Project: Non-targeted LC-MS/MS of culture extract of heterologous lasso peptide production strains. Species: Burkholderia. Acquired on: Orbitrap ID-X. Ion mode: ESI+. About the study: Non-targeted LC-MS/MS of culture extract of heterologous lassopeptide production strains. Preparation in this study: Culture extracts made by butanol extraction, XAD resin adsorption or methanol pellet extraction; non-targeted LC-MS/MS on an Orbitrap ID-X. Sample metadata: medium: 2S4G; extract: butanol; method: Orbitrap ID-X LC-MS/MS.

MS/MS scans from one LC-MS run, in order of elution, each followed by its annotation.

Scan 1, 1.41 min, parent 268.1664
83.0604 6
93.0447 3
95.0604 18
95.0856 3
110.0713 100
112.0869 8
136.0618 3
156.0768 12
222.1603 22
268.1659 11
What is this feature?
Ion C13H22N3O3+, likely [M+H]+ of C13H21N3O3; structure open. Likely class: Carboxylic acids and derivatives. Confidence 0.99.
Peak formulas, by exact mass: 268.1659: precursor; 222.1603: C12H20N3O+; 156.0768: C6H10N3O2+; 112.0869: C5H10N3+; 110.0713: C5H8N3+; 95.0604: C5H7N2+; 83.0604: C4H7N2+

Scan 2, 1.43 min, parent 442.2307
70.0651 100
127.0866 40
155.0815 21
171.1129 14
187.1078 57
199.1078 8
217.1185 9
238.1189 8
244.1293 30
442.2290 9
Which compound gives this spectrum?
Ion C19H32N5O7+, likely [M+H]+ of C19H31N5O7; structure open. Likely class: Polypeptides. Confidence 0.98.
Peak formulas, by exact mass: 442.2290: precursor; 244.1293: C10H18N3O4+; 238.1189: C11H16N3O3+; 217.1185: C9H17N2O4+; 199.1078: C9H15N2O3+; 187.1078: C8H15N2O3+; 171.1129: C8H15N2O2+; 155.0815: C7H11N2O2+; 127.0866: C6H11N2O+; 70.0651: C4H8N+

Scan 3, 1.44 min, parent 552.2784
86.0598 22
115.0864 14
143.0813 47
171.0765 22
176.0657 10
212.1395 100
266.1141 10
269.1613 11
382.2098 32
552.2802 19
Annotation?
Ion C24H38N7O8+, likely [M+H]+ of C24H37N7O8; structure open. Confidence 1.00.
Candidates for C24H37N7O8 [M+H]+, with the chance of each: NCC(=O)N1CC(O)CC1C(=O)N1CC(O)CC1C(=O)NCC(=O)N1CCCC1C(=O)N1CCCC1C(N)=O (in silico), p=12%; other, p=88%
Peak formulas, by exact mass: 552.2802: precursor; 269.1613: C12H21N4O3+; 212.1395: C10H18N3O2+; 171.0765: C7H11N2O3+; 143.0813: C6H11N2O2+; 115.0864: C5H11N2O+; 86.0598: C4H8NO+

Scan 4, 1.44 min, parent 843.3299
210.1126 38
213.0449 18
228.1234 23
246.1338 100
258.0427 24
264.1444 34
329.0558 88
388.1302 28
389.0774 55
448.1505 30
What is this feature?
No confident match or formula.

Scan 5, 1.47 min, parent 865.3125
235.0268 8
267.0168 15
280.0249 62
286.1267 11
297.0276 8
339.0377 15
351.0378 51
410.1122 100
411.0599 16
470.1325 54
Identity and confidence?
Unknown.

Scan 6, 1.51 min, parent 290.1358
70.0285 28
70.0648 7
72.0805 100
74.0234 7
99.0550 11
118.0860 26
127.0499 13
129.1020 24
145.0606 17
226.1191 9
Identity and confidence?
Ion C11H20N3O6+, likely [M+H]+ of C11H19N3O6; structure open. Confidence 0.97.
Candidates for C11H19N3O6 [M+H]+, with the chance of each: Asp-Gly-Val, CC(C)C(NC(=O)CNC(=O)C(N)CC(=O)O)C(=O)O, p=14%; CC(C)C(NC(=O)CNC(=O)CC(N)C(=O)O)C(=O)O (in silico), p=4%; other, p=82%
Peak formulas, by exact mass: 226.1191: C10H16N3O3+; 145.0606: C5H9N2O3+; 129.1020: C6H13N2O+; 127.0499: C5H7N2O2+; 118.0860: C5H12NO2+; 99.0550: C4H7N2O+; 74.0234: C2H4NO2+; 72.0805: C4H10N+; 70.0648: C4H8N+; 70.0285: C3H4NO+

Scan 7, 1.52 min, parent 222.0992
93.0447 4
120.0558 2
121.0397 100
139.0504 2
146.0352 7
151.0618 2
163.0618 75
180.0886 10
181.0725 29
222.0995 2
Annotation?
Composition C9H12N5O2+; not identified further. Confidence 1.00.
Peak formulas, by exact mass: 222.0995: precursor; 181.0725: C7H9N4O2+; 180.0886: C7H10N5O+; 163.0618: C7H7N4O+; 146.0352: C7H4N3O+; 121.0397: C6H5N2O+

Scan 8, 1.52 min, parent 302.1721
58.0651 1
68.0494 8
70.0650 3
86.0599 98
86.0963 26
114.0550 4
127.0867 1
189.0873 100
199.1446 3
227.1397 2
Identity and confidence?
Ion C13H24N3O5+, likely [M+H]+ of C13H23N3O5; structure open. Likely class: Carboxylic acids and derivatives. Confidence 1.00.
Candidates for C13H23N3O5 [M+H]+, with the chance of each: CC(C)CC(N)C(=O)N1CC(O)CC1C(=O)NCC(=O)O (in silico), p=9%; CCC(C)C(N)C(=O)N1CC(O)CC1C(=O)NCC(=O)O (in silico), p=6%; other, p=85%
Peak formulas, by exact mass: 189.0873: C7H13N2O4+; 114.0550: C5H8NO2+; 86.0963: C5H12N+; 86.0599: C4H8NO+; 68.0494: C4H6N+
